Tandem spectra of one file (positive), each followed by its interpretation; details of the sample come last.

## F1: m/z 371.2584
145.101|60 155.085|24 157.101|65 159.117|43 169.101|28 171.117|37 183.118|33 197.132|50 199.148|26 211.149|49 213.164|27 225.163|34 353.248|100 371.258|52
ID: Composition C24H35O3+; not identified further. Likely class: Steroids and steroid derivatives. Estimated probability 1.00. It comes off at 4.7 min.
Annotated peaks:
  145.101 C11H13+
  155.085 C12H11+
  157.101 C12H13+
  159.117 C12H15+
  169.101 C13H13+
  171.117 C13H15+
  183.118 C14H15+ (C10H20O3 lost)
  197.132 C15H17+ (C9H18O3 lost)
  199.148 C15H19+ (C9H16O3 lost)
  211.149 C16H19+ (C8H16O3 lost)
  213.164 C16H21+ (C8H14O3 lost)
  225.163 C17H21+ (C7H14O3 lost)
  353.248 C24H33O2+ (H2O lost)
  371.258 C24H35O3+ (precursor)

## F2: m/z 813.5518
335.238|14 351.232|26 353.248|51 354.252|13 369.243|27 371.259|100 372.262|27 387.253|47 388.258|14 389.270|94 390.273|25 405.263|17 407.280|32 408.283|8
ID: Composition C48H77O10+; not identified further. Likely class: Steroids and steroid derivatives. Estimated probability 1.00. It comes off at 4.7 min.
Annotated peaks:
  335.238 C24H31O+
  351.232 C24H31O2+
  353.248 C24H33O2+
  369.243 C24H33O3+
  371.259 C24H35O3+
  387.253 C24H35O4+
  389.270 C24H37O4+
  405.263 C24H37O5+
  407.280 C24H39O5+

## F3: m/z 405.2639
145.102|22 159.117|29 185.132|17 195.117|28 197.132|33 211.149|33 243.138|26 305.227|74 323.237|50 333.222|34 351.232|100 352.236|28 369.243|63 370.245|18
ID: Level 2: 3a-7,12-diketo-cholanic-acid | C24H36O5 | [M+H]+ | CC(CCC(=O)O)C1CCC2C3C(=O)CC4CC(O)CCC4(C)C3CC(=O)C12C. (Lipids and lipid-like molecules > Steroids and steroid derivatives) May be an in-source fragment of F2. It comes off at 4.8 min.
Annotated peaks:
  145.102 C11H13+
  159.117 C12H15+
  185.132 C14H17+
  195.117 C15H15+
  197.132 C15H17+
  211.149 C16H19+ (C8H18O5 lost)
  243.138 C16H19O2+ (C8H18O3 lost)
  305.227 C23H29+ (CH8O5 lost)
  323.237 C23H31O+ (CH6O4 lost)
  333.222 C24H29O+ (H8O4 lost)
  351.232 C24H31O2+ (3 H2O lost)
  369.243 C24H33O3+ (2 H2O lost)

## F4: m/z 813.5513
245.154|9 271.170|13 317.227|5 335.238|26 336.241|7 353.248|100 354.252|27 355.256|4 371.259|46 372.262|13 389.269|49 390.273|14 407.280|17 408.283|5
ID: Composition C48H77O10+; not identified further. Likely class: Steroids and steroid derivatives. Estimated probability 1.00. It comes off at 5.0 min.
Annotated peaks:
  245.154 C16H21O2+
  271.170 C18H23O2+
  317.227 C24H29+
  335.238 C24H31O+
  353.248 C24H33O2+
  371.259 C24H35O3+
  389.269 C24H37O4+
  407.280 C24H39O5+

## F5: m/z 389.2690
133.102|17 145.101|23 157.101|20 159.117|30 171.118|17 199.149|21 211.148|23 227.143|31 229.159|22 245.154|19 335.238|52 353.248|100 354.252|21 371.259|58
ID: Composition C24H37O4+; not identified further. Likely class: Steroids and steroid derivatives. Estimated probability 1.00. It comes off at 4.7 min.
Annotated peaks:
  133.102 C10H13+
  145.101 C11H13+
  157.101 C12H13+
  159.117 C12H15+
  171.118 C13H15+
  199.149 C15H19+ (C9H18O4 lost)
  211.148 C16H19+ (C8H18O4 lost)
  227.143 C16H19O+ (C8H18O3 lost)
  229.159 C16H21O+ (C8H16O3 lost)
  245.154 C16H21O2+ (C8H16O2 lost)
  335.238 C24H31O+ (3 H2O lost)
  353.248 C24H33O2+ (2 H2O lost)
  371.259 C24H35O3+ (H2O lost)

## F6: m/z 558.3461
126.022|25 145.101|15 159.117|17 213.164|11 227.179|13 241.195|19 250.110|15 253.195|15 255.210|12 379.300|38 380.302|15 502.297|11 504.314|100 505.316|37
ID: C29H52NO7S+; most likely C29H51NO7S as [M+H]+. No structure assigned. Likely class: Steroids and steroid derivatives. Estimated probability 0.91. It comes off at 5.2 min.
Annotated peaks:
  126.022 C2H8NO3S+
  145.101 C11H13+
  159.117 C12H15+
  213.164 C16H21+
  227.179 C17H23+
  241.195 C18H25+
  250.110 C10H20NO4S+
  253.195 C19H25+
  255.210 C19H27+
  379.300 C27H39O+ (C2H13NO6S lost)
  504.314 C29H46NO4S+ (3 H2O lost)
Possible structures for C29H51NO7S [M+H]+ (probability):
  CC(CCCC(C)C1CCC2C3C(O)CC4CC(O)CCC4(C)C3CC(O)C12C)C(=O)NCCS(=O)(=O)O (0.44)
  something else (0.56)

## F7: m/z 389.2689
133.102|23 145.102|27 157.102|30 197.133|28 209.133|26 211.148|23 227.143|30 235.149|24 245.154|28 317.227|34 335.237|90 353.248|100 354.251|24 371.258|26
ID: Composition C24H37O4+; not identified further. Likely class: Steroids and steroid derivatives. Estimated probability 1.00. It comes off at 5.0 min.
Annotated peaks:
  133.102 C10H13+
  145.102 C11H13+
  157.102 C12H13+
  197.133 C15H17+ (C9H20O4 lost)
  209.133 C16H17+ (C8H20O4 lost)
  211.148 C16H19+ (C8H18O4 lost)
  227.143 C16H19O+ (C8H18O3 lost)
  245.154 C16H21O2+ (C8H16O2 lost)
  317.227 C24H29+ (H8O4 lost)
  335.237 C24H31O+ (3 H2O lost)
  353.248 C24H33O2+ (2 H2O lost)
  371.258 C24H35O3+ (H2O lost)

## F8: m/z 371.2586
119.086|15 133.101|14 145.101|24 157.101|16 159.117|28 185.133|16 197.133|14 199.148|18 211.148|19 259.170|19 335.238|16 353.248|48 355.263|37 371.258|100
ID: Composition C24H35O3+; not identified further. Likely class: Steroids and steroid derivatives. May be an in-source fragment. Estimated probability 1.00. It comes off at 5.3 min.
Annotated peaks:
  119.086 C9H11+
  133.101 C10H13+
  145.101 C11H13+
  157.101 C12H13+
  159.117 C12H15+
  185.133 C14H17+ (C10H18O3 lost)
  197.133 C15H17+ (C9H18O3 lost)
  199.148 C15H19+ (C9H16O3 lost)
  211.148 C16H19+ (C8H16O3 lost)
  259.170 C17H23O2+ (C7H12O lost)
  335.238 C24H31O+ (2 H2O lost)
  353.248 C24H33O2+ (H2O lost)
  371.258 C24H35O3+ (precursor)

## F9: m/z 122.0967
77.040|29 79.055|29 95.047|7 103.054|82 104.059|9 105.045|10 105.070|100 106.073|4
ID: Composition C8H12N+; not identified further. May be an in-source fragment. Estimated probability 1.00. It comes off at 0.8 min.
Annotated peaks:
  77.040 C6H5+ (C2H7N lost)
  79.055 C6H7+ (C2H5N lost)
  105.070 C8H9+ (NH3 lost)

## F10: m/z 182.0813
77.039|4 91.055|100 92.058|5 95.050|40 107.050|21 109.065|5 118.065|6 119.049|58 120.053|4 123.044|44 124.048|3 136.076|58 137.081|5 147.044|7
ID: Putatively Tyrosine (C9H11NO3, [M+H]+): NC(Cc1ccc(O)cc1)C(=O)O. Compound class: Organic acids and derivatives / Carboxylic acids and derivatives. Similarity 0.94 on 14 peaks. It comes off at 0.4 min.
Annotated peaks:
  77.039 C6H5+ phenyl
  91.055 C7H7+ benzyl/tropylium
  95.050 C6H7O+ from *c1ccc(O)cc1
  107.050 C7H7O+ hydroxybenzyl
  109.065 C7H9O+ from *Cc1ccc(O)cc1
  118.065 C8H8N+ (CH2O2 + H2O lost)
  119.049 C8H7O+ (CH5NO2 lost)
  123.044 C7H7O2+ (C2H5NO lost)
  136.076 C8H10NO+ tyrosine immonium
  147.044 C9H7O2+ (H2O + NH3 lost)

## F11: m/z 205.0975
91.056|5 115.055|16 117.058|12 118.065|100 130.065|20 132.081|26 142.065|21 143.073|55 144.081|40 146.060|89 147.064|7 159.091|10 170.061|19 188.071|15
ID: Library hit: Tryptophan; C11H12N2O2; [M+H]+; NC(Cc1c[nH]c2ccccc12)C(=O)O. Compound class: Organoheterocyclic compounds / Indoles and derivatives. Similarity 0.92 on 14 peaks. It comes off at 1.2 min.
Annotated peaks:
  115.055 C9H7+ (C2H6N2O2 lost)
  117.058 C8H7N+•
  118.065 C8H8N+ from *c1c[nH]c2ccccc12
  130.065 C9H8N+ indolylmethyl (quinolinium)
  132.081 C9H10N+ from *Cc1c[nH]c2ccccc12
  142.065 C10H8N+ (CH5NO2 lost)
  143.073 C10H9N+•
  144.081 C10H10N+ (CH3NO2 lost)
  146.060 C9H8NO+ (C2H5NO lost)
  170.061 C11H8NO+ (H2O + NH3 lost)
  188.071 C11H10NO2+ (NH3 lost)

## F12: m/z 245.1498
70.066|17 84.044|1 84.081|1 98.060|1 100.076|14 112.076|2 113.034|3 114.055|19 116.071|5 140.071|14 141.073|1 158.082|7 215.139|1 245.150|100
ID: C11H21N2O4+; most likely C11H21N2O4 as [M]+. No structure assigned. Likely class: Carboxylic acids and derivatives. Estimated probability 0.93. It comes off at 0.3 min.
Annotated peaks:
  70.066 C4H8N+ (C7H13NO4 lost)
  84.044 C4H6NO+ (C7H15NO3 lost)
  84.081 C5H10N+ (C6H11NO4 lost)
  98.060 C5H8NO+ (C6H13NO3 lost)
  100.076 C5H10NO+ (C6H11NO3 lost)
  112.076 C6H10NO+ (C5H11NO3 lost)
  113.034 C4H5N2O2+ (C7H16O2 lost)
  114.055 C5H8NO2+ (C6H13NO2 lost)
  116.071 C5H10NO2+ (C6H11NO2 lost)
  140.071 C7H10NO2+ (C4H11NO2 lost)
  158.082 C7H12NO3+ (C4H9NO lost)
  215.139 C10H19N2O3+ (CH2O lost)
  245.150 C11H21N2O4+ (precursor)
Possible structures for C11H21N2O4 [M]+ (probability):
  C[N+](C)(C)C(CO)C(=O)N1CCCC1C(=O)O (in silico) (0.18)
  something else (0.82)

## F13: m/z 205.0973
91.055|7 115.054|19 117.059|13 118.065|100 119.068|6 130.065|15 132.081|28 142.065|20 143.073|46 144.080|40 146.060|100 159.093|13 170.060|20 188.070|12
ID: Putatively Tryptophan (C11H12N2O2, [M+H]+): NC(Cc1c[nH]c2ccccc12)C(=O)O. Belongs to Organoheterocyclic compounds / Indoles and derivatives. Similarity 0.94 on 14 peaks. It comes off at 1.2 min.
Annotated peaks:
  91.055 C7H7+ (C4H6N2O2 lost)
  115.054 C9H7+ (C2H6N2O2 lost)
  118.065 C8H8N+ from *c1c[nH]c2ccccc12
  130.065 C9H8N+ indolylmethyl (quinolinium)
  132.081 C9H10N+ from *Cc1c[nH]c2ccccc12
  142.065 C10H8N+ (CH5NO2 lost)
  143.073 C10H9N+•
  144.080 C10H10N+ (CH3NO2 lost)
  146.060 C9H8NO+ (C2H5NO lost)
  159.093 C10H11N2+ tryptophan immonium
  170.060 C11H8NO+ (H2O + NH3 lost)
  188.070 C11H10NO2+ (NH3 lost)

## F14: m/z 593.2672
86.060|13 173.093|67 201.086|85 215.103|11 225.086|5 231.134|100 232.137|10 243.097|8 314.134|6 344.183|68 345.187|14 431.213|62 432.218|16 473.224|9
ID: C24H41N4O13+; most likely C24H40N4O13 as [M+H]+. No structure assigned. Likely class: Carboxylic acids and derivatives. Estimated probability 0.93. It comes off at 0.4 min.
Annotated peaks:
  86.060 C4H8NO+
  173.093 C7H13N2O3+
  201.086 C8H13N2O4+
  215.103 C9H15N2O4+
  231.134 C10H19N2O4+
  314.134 C13H20N3O6+
  344.183 C15H26N3O6+
Possible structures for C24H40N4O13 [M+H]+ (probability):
  CC(C)C(NC(=O)C1CC(O)CN1C(=O)C1CC(O)CN1C(=O)C(N)COC1OC(CO)C(O)C(O)C1O)C(=O)O (in silico) (0.14)
  something else (0.86)

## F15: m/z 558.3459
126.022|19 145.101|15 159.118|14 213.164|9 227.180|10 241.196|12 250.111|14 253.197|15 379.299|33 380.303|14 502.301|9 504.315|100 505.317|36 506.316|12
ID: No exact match. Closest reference: a known compound, CC(CCC(O)C(C)C(=O)NCCS(=O)(=O)O)C1CCC2C3C(O)CC4CC(O)CCC4(C)C3CC(O)C12C ([M+H]+ 574.3408), shifted by -15.9949 (-O). Ion C29H52NO7S+, neutral C29H51NO7S. The link is tentative. It comes off at 5.2 min.
Annotated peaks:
  126.022 C2H8NO3S+
  145.101 C11H13+
  159.118 C12H15+
  213.164 C16H21+
  227.180 C17H23+
  241.196 C18H25+
  250.111 C10H20NO4S+
  379.299 C27H39O+ (C2H13NO6S lost)
  504.315 C29H46NO4S+ (3 H2O lost)
  506.316 C25H48NO7S+ (C4H4 lost)

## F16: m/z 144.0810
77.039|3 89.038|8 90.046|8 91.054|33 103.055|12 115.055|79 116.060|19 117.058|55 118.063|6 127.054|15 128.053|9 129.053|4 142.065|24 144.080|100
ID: Composition C10H10N+; not identified further. Likely class: Indoles and derivatives. Estimated probability 1.00. It comes off at 1.5 min.
Annotated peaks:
  77.039 C6H5+ (C4H5N lost)
  89.038 C7H5+ (C3H5N lost)
  90.046 C7H6+•
  91.054 C7H7+ (C3H3N lost)
  103.055 C8H7+ (C2H3N lost)
  115.055 C9H7+ (CH3N lost)
  117.058 C8H7N+•
  127.054 C10H7+ (NH3 lost)
  144.080 C10H10N+ (precursor)

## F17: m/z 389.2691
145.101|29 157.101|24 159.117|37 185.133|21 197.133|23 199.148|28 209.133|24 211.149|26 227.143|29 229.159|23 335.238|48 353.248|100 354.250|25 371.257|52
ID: Composition C24H37O4+; not identified further. Likely class: Steroids and steroid derivatives. Estimated probability 1.00. It comes off at 4.7 min.
Annotated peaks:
  145.101 C11H13+
  157.101 C12H13+
  159.117 C12H15+
  185.133 C14H17+
  197.133 C15H17+ (C9H20O4 lost)
  199.148 C15H19+ (C9H18O4 lost)
  209.133 C16H17+ (C8H20O4 lost)
  211.149 C16H19+ (C8H18O4 lost)
  227.143 C16H19O+ (C8H18O3 lost)
  229.159 C16H21O+ (C8H16O3 lost)
  335.238 C24H31O+ (3 H2O lost)
  353.248 C24H33O2+ (2 H2O lost)
  371.257 C24H35O3+ (H2O lost)

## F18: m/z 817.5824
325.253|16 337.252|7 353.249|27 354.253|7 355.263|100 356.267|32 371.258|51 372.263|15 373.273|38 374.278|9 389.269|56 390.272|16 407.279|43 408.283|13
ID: Composition C48H81O10+; not identified further. Likely class: Steroids and steroid derivatives. Estimated probability 1.00. It comes off at 4.7 min.
Annotated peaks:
  325.253 C23H33O+
  337.252 C24H33O+
  353.249 C24H33O2+
  355.263 C24H35O2+
  371.258 C24H35O3+
  373.273 C24H37O3+
  389.269 C24H37O4+
  407.279 C24H39O5+
Possible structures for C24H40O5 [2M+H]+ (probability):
  Muricholic acid, CC(CCC(=O)O)C1CCC2C3C(O)C(O)C4CC(O)CCC4(C)C3CCC12C (0.30)
  CC(CCC(=O)O)C1CCC2C3C(O)CC4CC(O)CCC4(C)C3C(O)CC12C (0.07)
  something else (0.63)

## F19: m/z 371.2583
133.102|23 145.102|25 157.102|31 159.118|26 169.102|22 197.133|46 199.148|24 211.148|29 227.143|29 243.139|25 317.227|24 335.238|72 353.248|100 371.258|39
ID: Composition C24H35O3+; not identified further. Likely class: Steroids and steroid derivatives. May be an in-source fragment. Estimated probability 1.00. It comes off at 5.0 min.
Annotated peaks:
  133.102 C10H13+
  145.102 C11H13+
  157.102 C12H13+
  159.118 C12H15+
  169.102 C13H13+
  197.133 C15H17+ (C9H18O3 lost)
  199.148 C15H19+ (C9H16O3 lost)
  211.148 C16H19+ (C8H16O3 lost)
  227.143 C16H19O+ (C8H16O2 lost)
  243.139 C16H19O2+ (C8H16O lost)
  317.227 C24H29+ (3 H2O lost)
  335.238 C24H31O+ (2 H2O lost)
  353.248 C24H33O2+ (H2O lost)
  371.258 C24H35O3+ (precursor)

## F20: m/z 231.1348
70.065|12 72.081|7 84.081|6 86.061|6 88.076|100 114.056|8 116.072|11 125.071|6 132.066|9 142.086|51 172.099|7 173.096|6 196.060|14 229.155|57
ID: C10H19N2O4+; most likely C10H18N2O4 as [M+H]+. No structure assigned. Likely class: Carboxylic acids and derivatives. Estimated probability 0.91. It comes off at 0.3 min.
Annotated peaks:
  70.065 C4H8N+ (C6H11NO4 lost)
  72.081 C4H10N+ (C6H9NO4 lost)
  84.081 C5H10N+ (C5H9NO4 lost)
  86.061 C4H8NO+ (C6H11NO3 lost)
  88.076 C4H10NO+ (C6H9NO3 lost)
  114.056 C5H8NO2+ (C5H11NO2 lost)
  116.072 C5H10NO2+ (C5H9NO2 lost)
  125.071 C6H9N2O+ (C4H10O3 lost)
  132.066 C5H10NO3+ (C5H9NO lost)
  142.086 C7H12NO2+ (C3H7NO2 lost)

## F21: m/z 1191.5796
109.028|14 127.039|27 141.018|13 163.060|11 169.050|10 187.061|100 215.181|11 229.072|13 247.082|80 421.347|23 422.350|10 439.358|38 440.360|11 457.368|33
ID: C57H91O26+; most likely C57H90O26 as [M+H]+. No structure assigned. Likely class: Organooxygen compounds. Estimated probability 0.92. It comes off at 4.5 min.
Annotated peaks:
  109.028 C6H5O2+
  127.039 C6H7O3+
  141.018 C6H5O4+
  163.060 C6H11O5+
  169.050 C8H9O4+
  187.061 C8H11O5+
  215.181 C16H23+
  247.082 C10H15O7+
  421.347 C30H45O+
  439.358 C30H47O2+
  457.368 C30H49O3+

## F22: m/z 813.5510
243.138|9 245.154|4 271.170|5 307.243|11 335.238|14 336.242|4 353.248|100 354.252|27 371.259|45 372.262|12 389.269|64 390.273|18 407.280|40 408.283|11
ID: Composition C48H77O10+; not identified further. Likely class: Steroids and steroid derivatives. Estimated probability 1.00. It comes off at 5.0 min.
Annotated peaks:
  243.138 C16H19O2+
  271.170 C18H23O2+
  307.243 C23H31+
  335.238 C24H31O+
  353.248 C24H33O2+
  371.259 C24H35O3+
  389.269 C24H37O4+
  407.280 C24H39O5+

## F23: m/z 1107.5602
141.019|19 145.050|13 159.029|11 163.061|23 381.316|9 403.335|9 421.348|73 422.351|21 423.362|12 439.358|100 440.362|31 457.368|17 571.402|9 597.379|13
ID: [M+H]+ of C53H86O24; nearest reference CC1(C)CC2C3=CCC4C5(C)CCC(OC6OC(C(=O)O)C(O)C(O)C6OC6OC(CO)C(O)C(O)C6O)C(C)(CO)C5CCC4(C)C3(C)CCC2(C)C(OC2OCC(O)C(OC3OC(CO)C(O)C(O)C3O)C2O)C1O, or a close isomer. (Lipids and lipid-like molecules / Prenol lipids). It comes off at 4.1 min.
Annotated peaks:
  141.019 C6H5O4+
  145.050 C6H9O4+
  159.029 C6H7O5+
  163.061 C6H11O5+
  381.316 C27H41O+
  403.335 C30H43+
  421.348 C30H45O+
  423.362 C30H47O+
  439.358 C30H47O2+
  457.368 C30H49O3+

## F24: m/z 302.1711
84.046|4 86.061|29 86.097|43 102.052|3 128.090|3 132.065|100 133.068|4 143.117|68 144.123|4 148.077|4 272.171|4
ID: C13H24N3O5+; most likely C13H23N3O5 as [M+H]+. No structure assigned. Likely class: Carboxylic acids and derivatives. Estimated probability 0.99. It comes off at 1.2 min.
Annotated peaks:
  86.061 C4H8NO+
  86.097 C5H12N+
  132.065 C5H10NO3+ (C8H14N2O2 lost)
  143.117 C7H15N2O+ (C6H9NO4 lost)
Possible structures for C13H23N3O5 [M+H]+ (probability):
  CC(C)CC(NC(=O)CN)C(=O)N1CC(O)CC1C(=O)O (0.14)
  CCC(C)C(NC(=O)CN)C(=O)N1CC(O)CC1C(=O)O (in silico) (0.06)
  something else (0.80)

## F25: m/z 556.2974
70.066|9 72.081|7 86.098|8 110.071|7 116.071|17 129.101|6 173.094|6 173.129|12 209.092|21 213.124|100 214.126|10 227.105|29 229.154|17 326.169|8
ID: C25H42N5O9+; most likely C25H41N5O9 as [M+H]+. No structure assigned. Estimated probability 0.94. It comes off at 3.2 min.
Annotated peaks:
  72.081 C4H10N+
  110.071 C5H8N3+
  116.071 C5H10NO2+
  173.129 C8H17N2O2+
  209.092 C10H13N2O3+
  213.124 C10H17N2O3+
  227.105 C13H13N3O+•
  229.154 C11H21N2O3+
Possible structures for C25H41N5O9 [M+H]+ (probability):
  CC(=O)NC(C(=O)NC(C(=O)NC(C(=O)N1CCCC1C(=O)N1CCCC1C(=O)O)C(C)C)C(C)O)C(C)O (in silico) (0.21)
  something else (0.79)

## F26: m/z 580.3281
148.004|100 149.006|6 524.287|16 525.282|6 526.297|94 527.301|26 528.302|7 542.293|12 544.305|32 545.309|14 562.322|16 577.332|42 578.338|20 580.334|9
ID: C29H51NNaO7S+; most likely C29H51NO7S as [M+Na]+. No structure assigned. Likely class: Steroids and steroid derivatives. Estimated probability 0.94. It comes off at 5.2 min.
Possible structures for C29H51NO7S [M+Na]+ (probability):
  CC(CCCC(C)C1CCC2C3C(O)CC4CC(O)CCC4(C)C3CC(O)C12C)C(=O)NCCS(=O)(=O)O (0.30)
  something else (0.70)

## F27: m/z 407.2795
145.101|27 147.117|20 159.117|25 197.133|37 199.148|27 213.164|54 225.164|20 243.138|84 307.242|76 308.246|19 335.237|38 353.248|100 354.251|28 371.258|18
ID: C24H38O5, seen as [M+H]+. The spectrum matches 3-alpha-7-beta-12-keto, CC(CCC(=O)O)C1CCC2C3C(O)CC4CC(O)CCC4(C)C3CC(=O)C12C (MSI level 2). Regioisomers cannot be ruled out by MS2. (Lipids and lipid-like molecules > Steroids and steroid derivatives). It comes off at 5.0 min.
Annotated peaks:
  145.101 C11H13+
  147.117 C11H15+
  159.117 C12H15+
  197.133 C15H17+
  199.148 C15H19+
  213.164 C16H21+ (C8H18O5 lost)
  307.242 C23H31+ (CH8O5 lost)
  335.237 C24H31O+ (H8O4 lost)
  353.248 C24H33O2+ (3 H2O lost)
  371.258 C24H35O3+ (2 H2O lost)

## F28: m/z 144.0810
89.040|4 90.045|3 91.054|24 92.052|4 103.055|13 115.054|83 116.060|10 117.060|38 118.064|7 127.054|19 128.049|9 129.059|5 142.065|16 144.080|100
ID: Composition C10H10N+; not identified further. Likely class: Indoles and derivatives. Estimated probability 1.00. It comes off at 1.5 min.
Annotated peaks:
  91.054 C7H7+ (C3H3N lost)
  115.054 C9H7+ (CH3N lost)
  127.054 C10H7+ (NH3 lost)
  128.049 C9H6N+ (CH4 lost)
  144.080 C10H10N+ (precursor)

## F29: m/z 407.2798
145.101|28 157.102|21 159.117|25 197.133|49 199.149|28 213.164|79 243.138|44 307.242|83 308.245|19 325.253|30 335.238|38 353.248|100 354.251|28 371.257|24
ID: [M+H]+, C24H38O5, C12(C)C(=O)CC3C(C(O)CC4CC(O)CCC43C)C1CCC2C(C)CCC(=O)O, 3-alpha-7-beta-12-keto [level 2]. Belongs to Lipids and lipid-like molecules > Steroids and steroid derivatives. It comes off at 4.5 min.
Annotated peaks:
  145.101 C11H13+
  157.102 C12H13+
  159.117 C12H15+
  197.133 C15H17+
  199.149 C15H19+
  213.164 C16H21+ (C8H18O5 lost)
  307.242 C23H31+ (CH8O5 lost)
  325.253 C23H33O+ (CH6O4 lost)
  335.238 C24H31O+ (H8O4 lost)
  353.248 C24H33O2+ (3 H2O lost)
  371.257 C24H35O3+ (2 H2O lost)

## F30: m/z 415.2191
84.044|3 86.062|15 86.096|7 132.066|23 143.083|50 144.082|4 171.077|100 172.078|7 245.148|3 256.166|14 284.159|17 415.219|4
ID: C18H31N4O7+; most likely C18H30N4O7 as [M+H]+. No structure assigned. Likely class: Carboxylic acids and derivatives. Estimated probability 1.00. It comes off at 1.8 min.
Annotated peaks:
  86.096 C5H12N+
  132.066 C5H10NO3+
  171.077 C7H11N2O3+
  256.166 C12H22N3O3+ (C6H9NO4 lost)
  415.219 C18H31N4O7+ (precursor)
Possible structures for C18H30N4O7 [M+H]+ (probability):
  CC(C)CC(NC(=O)CNC(=O)C1CC(O)CN1)C(=O)N1CC(O)CC1C(=O)O (in silico) (0.07)
  CC(=O)NC(C)C(=O)NCC(=O)NC(CC(C)C)C(=O)N1CC(O)CC1C(=O)O (in silico) (0.03)
  something else (0.90)

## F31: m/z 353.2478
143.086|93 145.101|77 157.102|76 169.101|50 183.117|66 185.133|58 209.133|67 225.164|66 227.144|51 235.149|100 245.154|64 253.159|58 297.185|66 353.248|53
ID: Composition C24H33O2+; not identified further. Likely class: Steroids and steroid derivatives. May be an in-source fragment. Estimated probability 1.00. It comes off at 5.0 min.
Annotated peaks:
  143.086 C11H11+
  145.101 C11H13+
  157.102 C12H13+ (C12H20O2 lost)
  169.101 C13H13+ (C11H20O2 lost)
  183.117 C14H15+ (C10H18O2 lost)
  185.133 C14H17+ (C10H16O2 lost)
  209.133 C16H17+ (C8H16O2 lost)
  225.164 C17H21+ (C7H12O2 lost)
  227.144 C16H19O+ (C8H14O lost)
  235.149 C18H19+ (C6H14O2 lost)
  245.154 C16H21O2+ (C8H12 lost)
  253.159 C18H21O+ (C6H12O lost)
  297.185 C20H25O2+ (C4H8 lost)
  353.248 C24H33O2+ (precursor)

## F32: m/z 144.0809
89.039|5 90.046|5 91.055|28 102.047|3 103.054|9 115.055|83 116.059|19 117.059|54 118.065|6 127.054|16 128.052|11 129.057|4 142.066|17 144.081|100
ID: Composition C10H10N+; not identified further. Likely class: Indoles and derivatives. Estimated probability 1.00. It comes off at 1.6 min.
Annotated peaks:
  89.039 C7H5+ (C3H5N lost)
  91.055 C7H7+ (C3H3N lost)
  103.054 C8H7+ (C2H3N lost)
  115.055 C9H7+ (CH3N lost)
  127.054 C10H7+ (NH3 lost)
  144.081 C10H10N+ (precursor)

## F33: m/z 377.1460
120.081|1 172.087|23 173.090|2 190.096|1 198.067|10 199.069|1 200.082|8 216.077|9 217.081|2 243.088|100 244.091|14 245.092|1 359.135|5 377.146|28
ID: Riboflavin, C17H20N4O6, [M+H]+, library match (level 2). SMILES O=c1nc2n(CC(O)C(O)C(O)CO)c3cc(C)c(C)cc3nc-2c(=O)[nH]1. (Organoheterocyclic compounds / Pteridines and derivatives). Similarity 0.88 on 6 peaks. It comes off at 3.0 min.
Annotated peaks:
  172.087 C10H10N3+
  198.067 C11H8N3O+ (C6H13NO5 lost)
  200.082 C11H10N3O+ (C6H11NO5 lost)
  243.088 C12H11N4O2+ from *n1c2nc(=O)[nH]c(=O)c-2nc2cc(C)c(C)cc21
  359.135 C17H19N4O5+ (H2O lost)
  377.146 C17H21N4O6+ (precursor)

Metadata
Source: Acinonyx jubatus
Mass spectrometer: maXis
Health: healthy
Method: C18 positive ESI maXis
Material: feces
Time: DAY 74
Data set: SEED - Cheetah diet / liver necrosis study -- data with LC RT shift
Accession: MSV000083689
